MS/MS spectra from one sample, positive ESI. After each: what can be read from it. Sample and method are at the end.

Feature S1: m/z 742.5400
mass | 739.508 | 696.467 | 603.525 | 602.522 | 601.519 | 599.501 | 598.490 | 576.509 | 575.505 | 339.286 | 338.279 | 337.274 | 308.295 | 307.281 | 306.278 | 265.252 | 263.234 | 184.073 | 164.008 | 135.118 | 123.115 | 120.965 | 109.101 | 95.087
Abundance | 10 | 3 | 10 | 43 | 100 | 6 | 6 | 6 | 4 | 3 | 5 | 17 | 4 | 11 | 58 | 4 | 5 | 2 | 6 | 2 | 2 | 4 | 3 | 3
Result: phosphatidylethanolamine; PE 36:3; C41H76NO8P; [M+H]+. Observed at 9.3 min.
Peaks: 601.519: C39H69O4+; 599.501: C39H67O4+; 576.509: C33H71NO4P+; 575.505: C37H67O4+; 337.274: C21H37O3+; 308.295: C20H38NO+; 306.278: C20H36NO+

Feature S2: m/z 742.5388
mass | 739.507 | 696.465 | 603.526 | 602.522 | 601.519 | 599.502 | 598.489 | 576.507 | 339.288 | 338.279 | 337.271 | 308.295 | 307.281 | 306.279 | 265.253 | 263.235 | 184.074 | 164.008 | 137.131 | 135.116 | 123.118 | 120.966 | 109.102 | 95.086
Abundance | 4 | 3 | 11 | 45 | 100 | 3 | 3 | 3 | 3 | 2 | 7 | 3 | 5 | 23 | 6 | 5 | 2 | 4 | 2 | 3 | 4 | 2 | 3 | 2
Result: Level 3: PE 36:3 | C41H76NO8P | [M+H]+. Observed at 9.5 min.
Peaks: 601.519: C39H69O4+; 306.279: C20H36NO+; 265.253: C18H33O+

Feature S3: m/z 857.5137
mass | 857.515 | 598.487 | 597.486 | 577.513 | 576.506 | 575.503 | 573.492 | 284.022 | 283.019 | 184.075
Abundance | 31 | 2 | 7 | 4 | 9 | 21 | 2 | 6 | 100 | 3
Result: Likely formula C43H79O13P ([M+Na]+, ion C43H79NaO13P+). Likely class: Glycerophospholipids. Observed at 9.6 min.
Peaks: 857.515: C43H79NaO13P+ (precursor); 283.019: C6H13NaO9P+

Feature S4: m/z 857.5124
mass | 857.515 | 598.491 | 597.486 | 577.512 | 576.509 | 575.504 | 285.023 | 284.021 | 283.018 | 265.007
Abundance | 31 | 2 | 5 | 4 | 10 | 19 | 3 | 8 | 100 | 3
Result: Likely formula C43H79O13P ([M+Na]+, ion C43H79NaO13P+). Likely class: Glycerophospholipids. Observed at 9.7 min.
Peaks: 857.515: C43H79NaO13P+ (precursor); 283.018: C6H13NaO9P+

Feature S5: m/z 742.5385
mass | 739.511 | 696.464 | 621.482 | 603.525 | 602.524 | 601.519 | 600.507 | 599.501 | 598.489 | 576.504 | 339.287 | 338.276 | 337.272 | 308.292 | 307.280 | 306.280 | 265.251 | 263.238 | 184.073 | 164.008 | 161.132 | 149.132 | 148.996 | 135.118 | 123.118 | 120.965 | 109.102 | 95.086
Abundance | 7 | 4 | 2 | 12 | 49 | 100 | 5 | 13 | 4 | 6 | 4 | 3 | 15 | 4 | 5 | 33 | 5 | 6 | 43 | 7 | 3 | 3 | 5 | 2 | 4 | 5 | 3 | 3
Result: The ion is C41H77NO8P+. Likely class: Glycerophospholipids. Observed at 9.7 min.
Peaks: 601.519: C39H69O4+; 599.501: C39H67O4+; 337.272: C21H37O3+; 306.280: C20H36NO+; 265.251: C18H33O+; 263.238: C18H31O+; 184.073: C5H15NO4P+

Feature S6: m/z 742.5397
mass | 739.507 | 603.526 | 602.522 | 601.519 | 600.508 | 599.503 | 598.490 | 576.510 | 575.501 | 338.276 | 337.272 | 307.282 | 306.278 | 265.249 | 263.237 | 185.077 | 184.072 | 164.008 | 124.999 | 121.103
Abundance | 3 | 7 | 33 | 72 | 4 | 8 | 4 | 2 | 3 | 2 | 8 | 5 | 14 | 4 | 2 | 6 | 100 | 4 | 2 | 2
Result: The ion is C41H77NO8P+. Likely class: Glycerophospholipids. Observed at 9.8 min.
Peaks: 601.519: C39H69O4+; 599.503: C39H67O4+; 337.272: C21H37O3+; 306.278: C20H36NO+; 184.072: C5H15NO4P+

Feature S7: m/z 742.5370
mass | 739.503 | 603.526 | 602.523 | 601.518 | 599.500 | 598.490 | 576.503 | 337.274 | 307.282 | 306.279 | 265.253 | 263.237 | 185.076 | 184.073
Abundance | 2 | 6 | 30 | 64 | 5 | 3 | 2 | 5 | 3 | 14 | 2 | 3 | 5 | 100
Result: The ion is C41H77NO8P+. Likely class: Glycerophospholipids. Observed at 9.8 min.
Peaks: 601.518: C39H69O4+; 599.500: C39H67O4+; 337.274: C21H37O3+; 306.279: C20H36NO+; 184.073: C5H15NO4P+

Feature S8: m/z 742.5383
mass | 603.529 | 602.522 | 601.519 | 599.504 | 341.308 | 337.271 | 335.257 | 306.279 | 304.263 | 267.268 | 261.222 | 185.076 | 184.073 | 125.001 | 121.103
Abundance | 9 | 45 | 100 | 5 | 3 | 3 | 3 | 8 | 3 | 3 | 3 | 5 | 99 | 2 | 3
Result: The ion is C41H77NO8P+. Likely class: Glycerophospholipids. Observed at 9.9 min.
Peaks: 601.519: C39H69O4+; 599.504: C39H67O4+; 306.279: C20H36NO+; 184.073: C5H15NO4P+

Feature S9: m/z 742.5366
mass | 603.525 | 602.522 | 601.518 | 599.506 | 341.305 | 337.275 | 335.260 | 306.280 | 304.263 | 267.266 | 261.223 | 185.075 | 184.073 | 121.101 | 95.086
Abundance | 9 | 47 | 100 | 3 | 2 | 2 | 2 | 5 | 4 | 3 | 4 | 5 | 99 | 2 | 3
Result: The ion is C41H77NO8P+. Likely class: Glycerophospholipids. Observed at 9.9 min.
Peaks: 601.518: C39H69O4+; 306.280: C20H36NO+; 304.263: C20H34NO+; 184.073: C5H15NO4P+

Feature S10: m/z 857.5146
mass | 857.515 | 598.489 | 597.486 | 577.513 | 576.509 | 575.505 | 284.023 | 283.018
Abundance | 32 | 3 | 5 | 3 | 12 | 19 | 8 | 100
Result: Likely formula C43H79O13P ([M+Na]+, ion C43H79NaO13P+). Likely class: Glycerophospholipids. Observed at 9.9 min.
Peaks: 857.515: C43H79NaO13P+ (precursor); 575.505: C37H67O4+; 283.018: C6H13NaO9P+

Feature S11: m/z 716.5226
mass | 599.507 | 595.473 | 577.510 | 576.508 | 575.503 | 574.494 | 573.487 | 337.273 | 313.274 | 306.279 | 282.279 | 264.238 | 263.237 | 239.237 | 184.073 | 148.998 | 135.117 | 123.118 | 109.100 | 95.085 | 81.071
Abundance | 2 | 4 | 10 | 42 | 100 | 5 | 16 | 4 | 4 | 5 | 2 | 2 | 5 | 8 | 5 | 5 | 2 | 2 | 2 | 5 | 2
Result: The ion is C39H75NO8P+. Likely class: Glycerophospholipids. Observed at 10.1 min.
Peaks: 575.503: C37H67O4+; 574.494: C33H69NO4P+; 573.487: C37H65O4+; 306.279: C20H36NO+; 263.237: C18H31O+; 239.237: C16H31O+; 184.073: C5H15NO4P+; 95.085: C7H11+

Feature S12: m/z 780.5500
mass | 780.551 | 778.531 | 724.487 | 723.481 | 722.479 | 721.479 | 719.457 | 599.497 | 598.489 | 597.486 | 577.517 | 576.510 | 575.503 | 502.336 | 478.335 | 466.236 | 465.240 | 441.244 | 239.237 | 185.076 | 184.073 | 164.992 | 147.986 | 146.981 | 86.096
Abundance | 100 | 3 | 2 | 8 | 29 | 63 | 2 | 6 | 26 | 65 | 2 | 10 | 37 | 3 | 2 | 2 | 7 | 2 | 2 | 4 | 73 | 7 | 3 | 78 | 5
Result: The ion is C42H80NNaO8P+. Likely class: Glycerophospholipids. Observed at 10.4 min.
Peaks: 780.551: C42H80NNaO8P+ (precursor); 721.479: C39H71NaO8P+ (C3H9N lost); 164.992: C2H7NaO5P+; 146.981: C2H5NaO4P+; 86.096: C5H12N+

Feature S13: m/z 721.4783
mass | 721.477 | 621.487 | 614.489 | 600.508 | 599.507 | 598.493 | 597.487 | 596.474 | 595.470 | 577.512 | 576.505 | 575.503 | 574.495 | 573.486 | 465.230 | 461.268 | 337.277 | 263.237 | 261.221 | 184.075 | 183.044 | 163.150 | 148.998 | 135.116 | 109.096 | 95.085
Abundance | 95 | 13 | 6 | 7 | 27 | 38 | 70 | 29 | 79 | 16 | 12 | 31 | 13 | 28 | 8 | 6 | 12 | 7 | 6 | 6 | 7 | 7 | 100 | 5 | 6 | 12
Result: Likely formula C39H71O8P ([M+Na]+, ion C39H71NaO8P+). Likely class: Glycerophospholipids. Observed at 10.6 min.
Peaks: 721.477: C39H71NaO8P+ (precursor); 598.493: C37H67NaO4+•; 597.487: C37H66NaO4+; 461.268: C23H42O7P+; 263.237: C18H31O+; 261.221: C18H29O+; 183.044: C12H7O2+; 148.998: C2H7NaO4P+; 135.116: C10H15+; 95.085: C7H11+
Candidates for C39H71O8P [M+Na]+, with the chance of each: CCC=CCC=CCC=CCCCCCCCC(=O)OC(COC(=O)CCCCCCCCCCCCCCC)COP(=O)(O)OCC: 0.30; CCC=CCC=CCC=CCCCCCCCC(=O)OCC(COP(=O)(O)OCC)OC(=O)CCCCCCCCCCCCCCC (in silico): 0.06; CCCCC=CCCCCCCCC(=O)OCC(COP(=O)(O)OCC)OC(=O)CCCCCCCCCC=CCC=CCCCCC: 0.05; other: 0.59

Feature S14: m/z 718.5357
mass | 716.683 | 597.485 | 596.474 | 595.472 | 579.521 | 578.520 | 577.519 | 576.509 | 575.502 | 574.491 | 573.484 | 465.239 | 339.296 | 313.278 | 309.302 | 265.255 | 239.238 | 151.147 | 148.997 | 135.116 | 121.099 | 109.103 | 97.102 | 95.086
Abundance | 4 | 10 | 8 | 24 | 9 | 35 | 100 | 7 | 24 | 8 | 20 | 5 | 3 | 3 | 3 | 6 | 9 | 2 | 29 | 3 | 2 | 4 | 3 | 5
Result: PE 34:1, C39H76NO8P, [M+H]+; phosphatidylethanolamine by its class-specific fragments. Sum composition; the individual chains are not resolved. Observed at 10.9 min.
Peaks: 597.485: C32H70O7P+; 577.519: C37H69O4+; 576.509: C33H71NO4P+; 575.502: C37H67O4+; 573.484: C37H65O4+; 239.238: C16H31O+; 95.086: C7H11+

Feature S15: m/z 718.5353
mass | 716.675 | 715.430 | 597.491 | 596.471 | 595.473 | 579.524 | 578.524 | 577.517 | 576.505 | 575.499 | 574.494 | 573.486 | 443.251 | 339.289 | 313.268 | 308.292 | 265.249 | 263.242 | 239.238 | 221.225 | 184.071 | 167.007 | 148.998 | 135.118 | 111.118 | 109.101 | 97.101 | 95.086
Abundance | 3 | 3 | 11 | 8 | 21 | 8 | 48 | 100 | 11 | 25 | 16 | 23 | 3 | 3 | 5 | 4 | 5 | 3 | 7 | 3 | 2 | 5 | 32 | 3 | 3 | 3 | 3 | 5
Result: PE 34:1, C39H76NO8P, [M+H]+; phosphatidylethanolamine by its class-specific fragments. Observed at 11.0 min.
Peaks: 578.524: C33H73NO4P+; 577.517: C37H69O4+; 574.494: C33H69NO4P+; 573.486: C37H65O4+; 95.086: C7H11+

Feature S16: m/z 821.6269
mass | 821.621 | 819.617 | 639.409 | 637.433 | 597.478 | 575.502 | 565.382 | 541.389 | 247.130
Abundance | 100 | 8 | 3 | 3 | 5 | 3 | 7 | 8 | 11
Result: No confident match or formula. Observed at 11.5 min.

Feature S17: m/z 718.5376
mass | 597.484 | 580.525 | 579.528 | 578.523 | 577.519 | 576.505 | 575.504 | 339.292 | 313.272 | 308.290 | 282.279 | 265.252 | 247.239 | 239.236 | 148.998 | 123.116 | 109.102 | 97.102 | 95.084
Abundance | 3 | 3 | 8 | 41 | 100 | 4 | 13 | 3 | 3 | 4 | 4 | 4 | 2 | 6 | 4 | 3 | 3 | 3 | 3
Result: Level 3: PE 34:1 | C39H76NO8P | [M+H]+. Observed at 13.1 min.
Peaks: 577.519: C37H69O4+; 575.504: C37H67O4+; 282.279: C18H36NO+; 265.252: C18H33O+; 239.236: C16H31O+

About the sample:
Acquired on: maXis
Method: C18 RP-UHPLC positive maXis
Run type: blank
Project: GFOP - Food - Plate16 fruit/veg
MassIVE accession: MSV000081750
